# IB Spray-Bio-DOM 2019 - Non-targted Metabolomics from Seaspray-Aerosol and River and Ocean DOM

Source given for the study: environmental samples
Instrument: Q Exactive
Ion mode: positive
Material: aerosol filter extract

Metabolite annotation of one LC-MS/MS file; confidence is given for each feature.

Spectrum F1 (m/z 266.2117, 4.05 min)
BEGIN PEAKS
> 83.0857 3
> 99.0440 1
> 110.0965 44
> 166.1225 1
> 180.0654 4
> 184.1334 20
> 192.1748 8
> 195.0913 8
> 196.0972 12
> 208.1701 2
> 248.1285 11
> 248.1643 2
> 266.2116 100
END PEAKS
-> The ion is C16H28NO2+. Estimated probability 0.99.
Annotated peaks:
  83.0857 C6H11+
  110.0965 C7H12N+
  184.1334 C10H18NO2+
  192.1748 C13H22N+
  266.2116 precursor

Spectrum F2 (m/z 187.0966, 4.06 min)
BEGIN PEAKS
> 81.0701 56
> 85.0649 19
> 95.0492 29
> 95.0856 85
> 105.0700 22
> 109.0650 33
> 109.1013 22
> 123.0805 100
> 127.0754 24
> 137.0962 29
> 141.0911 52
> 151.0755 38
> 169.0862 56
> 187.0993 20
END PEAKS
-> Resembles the [M+H]+ spectrum of Hydroxyphenyllactic acid (O=C(O)C(O)Cc1ccc(O)cc1, m/z 183.0652); the precursor differs by +H4. That gives C9H14O4 ([M+H]+). Treat the relationship as a lead only.
Annotated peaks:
  81.0701 C6H9+
  95.0492 C6H7O+
  95.0856 C7H11+
  109.0650 C7H9O+
  109.1013 C8H13+
  127.0754 C7H11O2+
  141.0911 C8H13O2+
  151.0755 C9H11O2+
  169.0862 C9H13O3+

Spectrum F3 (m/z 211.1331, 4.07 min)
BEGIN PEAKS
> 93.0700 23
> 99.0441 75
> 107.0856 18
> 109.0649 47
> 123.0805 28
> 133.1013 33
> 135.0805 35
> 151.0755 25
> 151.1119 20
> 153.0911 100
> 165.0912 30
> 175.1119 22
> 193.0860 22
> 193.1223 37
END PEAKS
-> The ion is C12H19O3+. Estimated probability 1.00.
Annotated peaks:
  93.0700 C7H9+
  99.0441 C5H7O2+
  107.0856 C8H11+
  109.0649 C7H9O+
  135.0805 C9H11O+
  151.0755 C9H11O2+
  151.1119 C10H15O+
  153.0911 C9H13O2+
  165.0912 C10H13O2+
  175.1119 C12H15O+
  193.1223 C12H17O2+

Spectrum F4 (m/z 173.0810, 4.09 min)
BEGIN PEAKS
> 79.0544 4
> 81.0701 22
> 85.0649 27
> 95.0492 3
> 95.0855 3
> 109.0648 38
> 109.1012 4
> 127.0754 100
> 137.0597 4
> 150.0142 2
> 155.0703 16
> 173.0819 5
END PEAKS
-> The ion is C8H13O4+. Estimated probability 1.00.
Annotated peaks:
  81.0701 C6H9+
  85.0649 C5H9O+
  109.0648 C7H9O+
  127.0754 C7H11O2+
  137.0597 C8H9O2+
  155.0703 C8H11O3+
  173.0819 precursor

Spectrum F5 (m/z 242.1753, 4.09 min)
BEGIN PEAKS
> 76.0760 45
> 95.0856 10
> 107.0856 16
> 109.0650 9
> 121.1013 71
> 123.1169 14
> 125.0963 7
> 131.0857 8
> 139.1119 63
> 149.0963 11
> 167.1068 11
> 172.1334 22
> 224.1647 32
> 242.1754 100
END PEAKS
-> Tentative composition C13H24NO3+. Estimated probability 0.84.
Annotated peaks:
  76.0760 C3H10NO+
  95.0856 C7H11+
  107.0856 C8H11+
  109.0650 C7H9O+
  123.1169 C9H15+
  125.0963 C8H13O+
  131.0857 C10H11+
  139.1119 C9H15O+
  149.0963 C10H13O+
  167.1068 C10H15O2+
  172.1334 C9H18NO2+
  224.1647 C13H22NO2+
  242.1754 precursor

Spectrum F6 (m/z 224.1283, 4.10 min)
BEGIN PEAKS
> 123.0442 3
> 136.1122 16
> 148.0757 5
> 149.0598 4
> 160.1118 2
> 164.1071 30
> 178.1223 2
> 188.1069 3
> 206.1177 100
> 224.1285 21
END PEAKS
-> The ion is C12H18NO3+. Estimated probability 1.00.
Annotated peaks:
  136.1122 C9H14N+
  148.0757 C9H10NO+
  164.1071 C10H14NO+
  206.1177 C12H16NO2+
  224.1285 precursor

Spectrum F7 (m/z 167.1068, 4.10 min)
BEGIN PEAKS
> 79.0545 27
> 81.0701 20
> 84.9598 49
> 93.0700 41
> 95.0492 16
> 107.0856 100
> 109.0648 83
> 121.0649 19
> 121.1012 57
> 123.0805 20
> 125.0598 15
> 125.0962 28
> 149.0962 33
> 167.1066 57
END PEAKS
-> The ion is C10H15O2+. Estimated probability 1.00.
Annotated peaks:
  79.0545 C6H7+
  81.0701 C6H9+
  93.0700 C7H9+
  95.0492 C6H7O+
  107.0856 C8H11+
  109.0648 C7H9O+
  121.0649 C8H9O+
  125.0598 C7H9O2+
  125.0962 C8H13O+
  149.0962 C10H13O+
  167.1066 precursor

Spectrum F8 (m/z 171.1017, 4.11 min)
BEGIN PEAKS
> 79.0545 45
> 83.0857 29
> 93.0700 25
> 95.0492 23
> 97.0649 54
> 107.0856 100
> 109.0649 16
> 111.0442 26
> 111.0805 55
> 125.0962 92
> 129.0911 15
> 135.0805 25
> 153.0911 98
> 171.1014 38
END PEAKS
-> The ion is C9H15O3+. Estimated probability 1.00.
Annotated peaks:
  79.0545 C6H7+
  83.0857 C6H11+
  93.0700 C7H9+
  95.0492 C6H7O+
  97.0649 C6H9O+
  107.0856 C8H11+
  109.0649 C7H9O+
  111.0442 C6H7O2+
  111.0805 C7H11O+
  125.0962 C8H13O+
  129.0911 C7H13O2+
  135.0805 C9H11O+
  153.0911 C9H13O2+
  171.1014 precursor

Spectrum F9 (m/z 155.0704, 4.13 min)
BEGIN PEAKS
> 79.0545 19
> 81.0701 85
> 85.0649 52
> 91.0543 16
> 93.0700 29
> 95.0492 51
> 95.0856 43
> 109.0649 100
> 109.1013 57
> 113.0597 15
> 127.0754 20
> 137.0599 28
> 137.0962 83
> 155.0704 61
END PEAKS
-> The ion is C8H11O3+. Estimated probability 0.99. Possibly an in-source product of F4.
Annotated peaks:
  79.0545 C6H7+
  81.0701 C6H9+
  85.0649 C5H9O+
  91.0543 C7H7+
  93.0700 C7H9+
  95.0492 C6H7O+
  109.0649 C7H9O+
  113.0597 C6H9O2+
  127.0754 C7H11O2+
  137.0599 C8H9O2+
  155.0704 precursor

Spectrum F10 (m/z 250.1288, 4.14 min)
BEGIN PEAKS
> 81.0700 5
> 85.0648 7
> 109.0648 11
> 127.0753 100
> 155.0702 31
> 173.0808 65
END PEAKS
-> C10H20NO6+; most likely C10H16O6 as [M+NH4]+. No structure assigned. Estimated probability 0.98.
Annotated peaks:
  81.0700 C6H9+
  85.0648 C5H9O+
  109.0648 C7H9O+
  127.0753 C7H11O2+
  155.0702 C8H11O3+
  173.0808 C8H13O4+
Chance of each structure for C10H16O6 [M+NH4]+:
  4-acetyloxyoctanedioic acid, CC(=O)OC(CCCC(=O)O)CCC(=O)O 0.10
  none of these 0.90

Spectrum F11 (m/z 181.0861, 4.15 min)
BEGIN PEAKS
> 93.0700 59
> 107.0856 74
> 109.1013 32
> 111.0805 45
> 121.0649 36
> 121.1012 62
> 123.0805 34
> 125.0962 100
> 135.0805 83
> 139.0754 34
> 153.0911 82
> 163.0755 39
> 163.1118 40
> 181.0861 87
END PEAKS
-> Level 3: related to the [M+H]+ ion of 2-(hydroxymethyl)benzoic acid, O=C(O)c1ccccc1CO, with +C2H4 (+28.0313 Da). That gives C10H12O3 ([M+H]+). Treat the relationship as a lead only.
Annotated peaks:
  93.0700 C7H9+
  107.0856 C8H11+
  109.1013 C8H13+
  111.0805 C7H11O+
  121.0649 C8H9O+
  125.0962 C8H13O+
  135.0805 C9H11O+
  139.0754 C8H11O2+
  153.0911 C9H13O2+
  163.0755 C10H11O2+
  181.0861 precursor

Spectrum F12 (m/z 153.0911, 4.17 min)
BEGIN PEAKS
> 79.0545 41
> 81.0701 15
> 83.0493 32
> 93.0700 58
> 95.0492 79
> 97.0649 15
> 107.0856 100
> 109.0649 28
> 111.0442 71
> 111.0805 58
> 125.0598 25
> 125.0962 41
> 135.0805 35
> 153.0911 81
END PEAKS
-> The ion is C9H13O2+. Estimated probability 1.00.
Annotated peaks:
  79.0545 C6H7+
  81.0701 C6H9+
  83.0493 C5H7O+
  93.0700 C7H9+
  95.0492 C6H7O+
  97.0649 C6H9O+
  107.0856 C8H11+
  109.0649 C7H9O+
  111.0442 C6H7O2+
  111.0805 C7H11O+
  125.0598 C7H9O2+
  125.0962 C8H13O+
  135.0805 C9H11O+
  153.0911 precursor

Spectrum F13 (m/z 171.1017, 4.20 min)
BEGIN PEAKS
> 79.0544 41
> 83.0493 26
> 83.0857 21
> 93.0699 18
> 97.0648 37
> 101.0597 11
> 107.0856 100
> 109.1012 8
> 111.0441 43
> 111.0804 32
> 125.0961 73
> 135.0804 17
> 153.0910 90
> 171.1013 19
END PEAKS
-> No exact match. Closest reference: Geranic acid, CC(C)=CCCC(C)=CC(=O)O ([M+H]+ 169.1223), shifted by +1.9793 (+O -CH2). That gives C9H14O3 ([M+H]+). The formula is firmer than the structure.
Annotated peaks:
  79.0544 C6H7+
  83.0493 C5H7O+
  83.0857 C6H11+
  93.0699 C7H9+
  97.0648 C6H9O+
  107.0856 C8H11+
  109.1012 C8H13+
  111.0441 C6H7O2+
  111.0804 C7H11O+
  125.0961 C8H13O+
  135.0804 C9H11O+
  153.0910 C9H13O2+
  171.1013 precursor

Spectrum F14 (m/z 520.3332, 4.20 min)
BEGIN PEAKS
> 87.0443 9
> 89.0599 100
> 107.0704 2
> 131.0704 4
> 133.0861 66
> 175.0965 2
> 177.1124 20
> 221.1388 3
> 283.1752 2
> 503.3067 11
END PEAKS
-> [M+NH4]+, C22H46O12, OCCOCCOCCOCCOCCOCCOCCOCCOCCOCCOCCO, undecaethylene glycol [level 2].
Annotated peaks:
  87.0443 C4H7O2+
  89.0599 C4H9O2+
  131.0704 C6H11O3+
  175.0965 C8H15O4+
  177.1124 C8H17O4+
  221.1388 C10H21O5+
  503.3067 C22H47O12+

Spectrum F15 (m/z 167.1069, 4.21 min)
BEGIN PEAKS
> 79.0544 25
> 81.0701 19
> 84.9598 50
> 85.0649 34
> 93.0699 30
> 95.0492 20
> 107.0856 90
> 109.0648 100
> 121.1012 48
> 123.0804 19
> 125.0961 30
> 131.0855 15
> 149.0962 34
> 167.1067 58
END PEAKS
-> The ion is C10H15O2+. Estimated probability 1.00.
Annotated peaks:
  79.0544 C6H7+
  81.0701 C6H9+
  85.0649 C5H9O+
  93.0699 C7H9+
  95.0492 C6H7O+
  107.0856 C8H11+
  109.0648 C7H9O+
  125.0961 C8H13O+
  131.0855 C10H11+
  149.0962 C10H13O+
  167.1067 precursor

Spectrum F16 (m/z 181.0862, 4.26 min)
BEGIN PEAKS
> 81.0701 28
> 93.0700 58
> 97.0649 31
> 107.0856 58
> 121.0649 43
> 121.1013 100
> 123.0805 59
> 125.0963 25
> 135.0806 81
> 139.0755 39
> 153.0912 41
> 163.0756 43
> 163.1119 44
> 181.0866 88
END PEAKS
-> The ion is C10H13O3+. Estimated probability 1.00.
Annotated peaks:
  81.0701 C6H9+
  93.0700 C7H9+
  97.0649 C6H9O+
  107.0856 C8H11+
  121.0649 C8H9O+
  125.0963 C8H13O+
  135.0806 C9H11O+
  139.0755 C8H11O2+
  153.0912 C9H13O2+
  163.0756 C10H11O2+
  181.0866 precursor

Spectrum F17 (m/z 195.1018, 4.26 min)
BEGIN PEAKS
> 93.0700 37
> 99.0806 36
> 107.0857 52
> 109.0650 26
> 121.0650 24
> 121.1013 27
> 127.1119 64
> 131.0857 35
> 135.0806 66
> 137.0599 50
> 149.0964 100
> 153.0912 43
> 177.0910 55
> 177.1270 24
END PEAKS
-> The ion is C11H15O3+. Estimated probability 1.00.
Annotated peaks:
  93.0700 C7H9+
  99.0806 C6H11O+
  107.0857 C8H11+
  109.0650 C7H9O+
  121.0650 C8H9O+
  131.0857 C10H11+
  135.0806 C9H11O+
  137.0599 C8H9O2+
  149.0964 C10H13O+
  153.0912 C9H13O2+
  177.0910 C11H13O2+

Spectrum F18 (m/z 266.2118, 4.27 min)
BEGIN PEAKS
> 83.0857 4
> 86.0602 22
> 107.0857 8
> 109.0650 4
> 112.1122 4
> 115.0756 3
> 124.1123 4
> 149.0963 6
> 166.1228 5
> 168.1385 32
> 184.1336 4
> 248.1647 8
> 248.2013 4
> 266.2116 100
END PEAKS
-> Tentative composition C16H28NO2+. Estimated probability 0.86.
Annotated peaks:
  83.0857 C6H11+
  86.0602 C4H8NO+
  107.0857 C8H11+
  109.0650 C7H9O+
  112.1122 C7H14N+
  115.0756 C6H11O2+
  124.1123 C8H14N+
  149.0963 C10H13O+
  166.1228 C10H16NO+
  168.1385 C10H18NO+
  184.1336 C10H18NO2+
  248.2013 C16H26NO+
  266.2116 precursor

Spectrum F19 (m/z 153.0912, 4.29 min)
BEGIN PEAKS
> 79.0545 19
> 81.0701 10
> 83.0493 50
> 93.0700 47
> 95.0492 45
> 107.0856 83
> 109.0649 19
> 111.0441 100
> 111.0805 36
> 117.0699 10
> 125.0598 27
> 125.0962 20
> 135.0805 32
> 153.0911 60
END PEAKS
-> The ion is C9H13O2+. Estimated probability 0.99.
Annotated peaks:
  79.0545 C6H7+
  81.0701 C6H9+
  83.0493 C5H7O+
  93.0700 C7H9+
  95.0492 C6H7O+
  107.0856 C8H11+
  109.0649 C7H9O+
  111.0441 C6H7O2+
  111.0805 C7H11O+
  117.0699 C9H9+
  125.0598 C7H9O2+
  125.0962 C8H13O+
  135.0805 C9H11O+
  153.0911 precursor

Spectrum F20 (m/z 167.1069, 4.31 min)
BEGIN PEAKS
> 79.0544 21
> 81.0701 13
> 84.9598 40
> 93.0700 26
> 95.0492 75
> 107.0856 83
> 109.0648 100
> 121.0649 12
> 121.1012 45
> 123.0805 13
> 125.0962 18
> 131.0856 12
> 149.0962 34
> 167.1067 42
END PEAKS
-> The ion is C10H15O2+. Estimated probability 1.00.
Annotated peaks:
  79.0544 C6H7+
  81.0701 C6H9+
  93.0700 C7H9+
  95.0492 C6H7O+
  107.0856 C8H11+
  109.0648 C7H9O+
  121.0649 C8H9O+
  125.0962 C8H13O+
  131.0856 C10H11+
  149.0962 C10H13O+
  167.1067 precursor

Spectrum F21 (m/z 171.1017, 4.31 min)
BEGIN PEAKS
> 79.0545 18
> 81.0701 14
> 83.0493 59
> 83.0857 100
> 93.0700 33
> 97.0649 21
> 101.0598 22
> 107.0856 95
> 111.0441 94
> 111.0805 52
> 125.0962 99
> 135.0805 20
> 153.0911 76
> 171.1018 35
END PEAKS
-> C9H15O3+; most likely C9H14O3 as [M+H]+. No structure assigned. Estimated probability 0.94.
Annotated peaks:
  79.0545 C6H7+
  81.0701 C6H9+
  83.0493 C5H7O+
  83.0857 C6H11+
  93.0700 C7H9+
  97.0649 C6H9O+
  101.0598 C5H9O2+
  107.0856 C8H11+
  111.0441 C6H7O2+
  111.0805 C7H11O+
  125.0962 C8H13O+
  135.0805 C9H11O+
  153.0911 C9H13O2+
  171.1018 precursor
Chance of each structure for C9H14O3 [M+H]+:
  4-hydroxybut-2-enyl 2-methylbut-2-enoate, CC=C(C)C(=O)OCC=CCO 0.16
  3-Hexenyl pyruvate, CCC=CCCOC(=O)C(C)=O 0.05
  none of these 0.79

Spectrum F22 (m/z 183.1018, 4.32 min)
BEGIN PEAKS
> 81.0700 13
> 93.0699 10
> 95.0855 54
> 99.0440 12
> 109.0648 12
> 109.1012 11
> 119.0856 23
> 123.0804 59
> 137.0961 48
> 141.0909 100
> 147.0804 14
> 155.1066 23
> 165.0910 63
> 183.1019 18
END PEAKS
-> The ion is C10H15O3+. May be an in-source fragment. Estimated probability 1.00.
Annotated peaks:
  81.0700 C6H9+
  93.0699 C7H9+
  95.0855 C7H11+
  99.0440 C5H7O2+
  109.0648 C7H9O+
  109.1012 C8H13+
  119.0856 C9H11+
  137.0961 C9H13O+
  141.0909 C8H13O2+
  147.0804 C10H11O+
  155.1066 C9H15O2+
  165.0910 C10H13O2+
  183.1019 precursor

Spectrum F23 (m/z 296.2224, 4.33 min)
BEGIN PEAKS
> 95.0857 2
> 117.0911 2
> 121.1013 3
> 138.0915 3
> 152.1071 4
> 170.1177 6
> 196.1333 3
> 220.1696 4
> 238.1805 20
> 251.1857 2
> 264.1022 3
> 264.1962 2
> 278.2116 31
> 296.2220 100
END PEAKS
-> The ion is C17H30NO3+. Estimated probability 0.99.
Annotated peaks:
  95.0857 C7H11+
  117.0911 C6H13O2+
  138.0915 C8H12NO+
  152.1071 C9H14NO+
  170.1177 C9H16NO2+
  196.1333 C11H18NO2+
  220.1696 C14H22NO+
  238.1805 C14H24NO2+
  264.1962 C16H26NO2+
  278.2116 C17H28NO2+
  296.2220 precursor

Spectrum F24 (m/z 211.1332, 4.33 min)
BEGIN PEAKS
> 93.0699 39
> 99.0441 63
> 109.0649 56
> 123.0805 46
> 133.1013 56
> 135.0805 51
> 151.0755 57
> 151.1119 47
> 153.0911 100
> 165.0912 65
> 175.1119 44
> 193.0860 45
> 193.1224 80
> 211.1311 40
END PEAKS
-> The ion is C12H19O3+. Estimated probability 1.00.
Annotated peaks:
  93.0699 C7H9+
  99.0441 C5H7O2+
  109.0649 C7H9O+
  135.0805 C9H11O+
  151.0755 C9H11O2+
  151.1119 C10H15O+
  153.0911 C9H13O2+
  165.0912 C10H13O2+
  175.1119 C12H15O+
  193.1224 C12H17O2+
  211.1311 precursor

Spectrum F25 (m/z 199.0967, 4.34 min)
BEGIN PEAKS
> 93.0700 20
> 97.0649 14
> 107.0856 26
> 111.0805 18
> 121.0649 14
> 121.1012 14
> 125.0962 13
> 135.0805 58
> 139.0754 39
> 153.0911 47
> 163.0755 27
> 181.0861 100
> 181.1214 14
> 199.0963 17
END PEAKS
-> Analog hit: Hydroxyphenyllactic acid | O=C(O)C(O)Cc1ccc(O)cc1 | [M+H]+ | delta +16.0313 | +CH4. Ion C10H15O4+, neutral C10H14O4. The scaffold is a hypothesis.
Annotated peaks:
  93.0700 C7H9+
  97.0649 C6H9O+
  107.0856 C8H11+
  111.0805 C7H11O+
  121.0649 C8H9O+
  125.0962 C8H13O+
  135.0805 C9H11O+
  139.0754 C8H11O2+
  153.0911 C9H13O2+
  163.0755 C10H11O2+
  181.0861 C10H13O3+
  199.0963 precursor

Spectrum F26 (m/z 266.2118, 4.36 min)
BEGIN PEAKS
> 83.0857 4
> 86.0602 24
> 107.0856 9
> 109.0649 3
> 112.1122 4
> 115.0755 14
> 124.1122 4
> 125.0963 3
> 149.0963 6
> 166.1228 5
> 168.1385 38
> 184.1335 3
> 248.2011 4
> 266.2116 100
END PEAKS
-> The ion is C16H28NO2+. Estimated probability 0.93.
Annotated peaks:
  83.0857 C6H11+
  86.0602 C4H8NO+
  107.0856 C8H11+
  109.0649 C7H9O+
  112.1122 C7H14N+
  115.0755 C6H11O2+
  124.1122 C8H14N+
  125.0963 C8H13O+
  149.0963 C10H13O+
  166.1228 C10H16NO+
  168.1385 C10H18NO+
  184.1335 C10H18NO2+
  248.2011 C16H26NO+
  266.2116 precursor

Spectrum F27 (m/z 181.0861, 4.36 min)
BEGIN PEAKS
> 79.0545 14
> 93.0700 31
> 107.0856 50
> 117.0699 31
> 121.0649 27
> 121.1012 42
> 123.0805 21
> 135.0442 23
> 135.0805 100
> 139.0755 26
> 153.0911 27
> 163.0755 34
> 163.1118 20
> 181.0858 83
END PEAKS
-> The ion is C10H13O3+. Estimated probability 1.00.
Annotated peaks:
  79.0545 C6H7+
  93.0700 C7H9+
  107.0856 C8H11+
  117.0699 C9H9+
  121.0649 C8H9O+
  135.0442 C8H7O2+
  135.0805 C9H11O+
  139.0755 C8H11O2+
  153.0911 C9H13O2+
  163.0755 C10H11O2+
  181.0858 precursor

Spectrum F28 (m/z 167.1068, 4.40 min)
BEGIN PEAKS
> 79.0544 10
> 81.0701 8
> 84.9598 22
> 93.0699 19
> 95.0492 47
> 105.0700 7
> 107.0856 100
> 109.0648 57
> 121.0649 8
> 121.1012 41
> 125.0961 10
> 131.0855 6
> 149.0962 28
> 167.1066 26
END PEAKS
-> The ion is C10H15O2+. Estimated probability 1.00.
Annotated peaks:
  79.0544 C6H7+
  81.0701 C6H9+
  93.0699 C7H9+
  95.0492 C6H7O+
  105.0700 C8H9+
  107.0856 C8H11+
  109.0648 C7H9O+
  121.0649 C8H9O+
  125.0961 C8H13O+
  131.0855 C10H11+
  149.0962 C10H13O+
  167.1066 precursor

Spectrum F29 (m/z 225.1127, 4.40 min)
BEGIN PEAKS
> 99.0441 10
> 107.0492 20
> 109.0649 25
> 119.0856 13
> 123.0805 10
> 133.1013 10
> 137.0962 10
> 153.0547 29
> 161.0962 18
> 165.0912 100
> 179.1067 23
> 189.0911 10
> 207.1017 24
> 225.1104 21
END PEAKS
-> The ion is C12H17O4+. Estimated probability 1.00.
Annotated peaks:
  99.0441 C5H7O2+
  107.0492 C7H7O+
  109.0649 C7H9O+
  119.0856 C9H11+
  137.0962 C9H13O+
  153.0547 C8H9O3+
  161.0962 C11H13O+
  165.0912 C10H13O2+
  179.1067 C11H15O2+
  189.0911 C12H13O2+
  207.1017 C12H15O3+
  225.1104 precursor

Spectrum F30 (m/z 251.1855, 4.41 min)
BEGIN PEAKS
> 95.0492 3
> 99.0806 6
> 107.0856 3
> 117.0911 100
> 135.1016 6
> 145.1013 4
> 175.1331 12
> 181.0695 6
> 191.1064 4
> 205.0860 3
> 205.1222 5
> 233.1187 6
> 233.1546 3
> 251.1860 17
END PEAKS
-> C12H27O5+; most likely C12H26O5 as [M+H]+. No structure assigned. Estimated probability 0.98.
Annotated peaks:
  99.0806 C6H11O+
  117.0911 C6H13O2+
  135.1016 C6H15O3+
  175.1331 C9H19O3+
  251.1860 precursor
Chance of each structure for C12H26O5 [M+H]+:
  Tetrapropylene glycol, CC(O)COC(C)COC(C)COC(C)CO 0.16
  3-[3-[3-(3-hydroxypropoxy)propoxy]propoxy]propan-1-ol, OCCCOCCCOCCCOCCCO 0.07
  CC(O)COC(C)COCC(C)OCC(C)O 0.06
  CC(O)COCC(C)OC(C)COCC(C)O 0.04
  none of these 0.67

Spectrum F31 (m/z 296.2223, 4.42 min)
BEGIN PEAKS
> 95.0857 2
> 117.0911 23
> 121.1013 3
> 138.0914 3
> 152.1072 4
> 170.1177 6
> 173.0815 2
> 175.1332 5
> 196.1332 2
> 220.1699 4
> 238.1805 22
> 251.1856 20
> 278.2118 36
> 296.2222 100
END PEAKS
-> The ion is C17H30NO3+. Estimated probability 0.99.
Annotated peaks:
  95.0857 C7H11+
  117.0911 C6H13O2+
  138.0914 C8H12NO+
  152.1072 C9H14NO+
  170.1177 C9H16NO2+
  175.1332 C9H19O3+
  196.1332 C11H18NO2+
  220.1699 C14H22NO+
  238.1805 C14H24NO2+
  278.2118 C17H28NO2+
  296.2222 precursor

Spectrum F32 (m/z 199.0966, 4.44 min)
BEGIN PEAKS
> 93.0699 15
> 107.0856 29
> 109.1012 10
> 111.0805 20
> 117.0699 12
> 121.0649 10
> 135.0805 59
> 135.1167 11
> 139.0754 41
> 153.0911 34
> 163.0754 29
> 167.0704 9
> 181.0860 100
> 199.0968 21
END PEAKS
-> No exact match. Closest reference: Loliolide, CC1(C)CC(O)CC2(C)OC(=O)C=C12 ([M+H]+ 197.1172), shifted by +1.9793 (+O -CH2). Formula C10H14O4, [M+H]+. The link is tentative.
Annotated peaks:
  93.0699 C7H9+
  107.0856 C8H11+
  109.1012 C8H13+
  111.0805 C7H11O+
  121.0649 C8H9O+
  135.0805 C9H11O+
  139.0754 C8H11O2+
  153.0911 C9H13O2+
  163.0754 C10H11O2+
  181.0860 C10H13O3+
  199.0968 precursor

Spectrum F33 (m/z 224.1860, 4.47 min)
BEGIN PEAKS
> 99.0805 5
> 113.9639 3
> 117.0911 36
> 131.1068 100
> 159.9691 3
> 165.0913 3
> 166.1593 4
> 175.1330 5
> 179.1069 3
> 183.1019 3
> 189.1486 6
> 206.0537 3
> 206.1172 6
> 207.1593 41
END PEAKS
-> C10H26NO4+; most likely C10H22O4 as [M+NH4]+. No structure assigned. Class: Organooxygen compounds. Estimated probability 0.97.
Annotated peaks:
  99.0805 C6H11O+
  117.0911 C6H13O2+
  131.1068 C7H15O2+
  175.1330 C9H19O3+
  189.1486 C10H21O3+
  207.1593 C10H23O4+
Chance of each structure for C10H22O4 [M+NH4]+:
  COCC(C)OCC(C)OCC(C)O 0.08
  3-[3-(3-methoxypropoxy)propoxy]propan-1-ol, COCCCOCCCOCCCO 0.07
  1-[1-(2-methoxypropoxy)propan-2-yloxy]propan-2-ol, COC(C)COCC(C)OCC(C)O 0.07
  1-[2-(2-methoxypropoxy)propoxy]propan-2-ol, COC(C)COC(C)COCC(C)O 0.03
  none of these 0.75
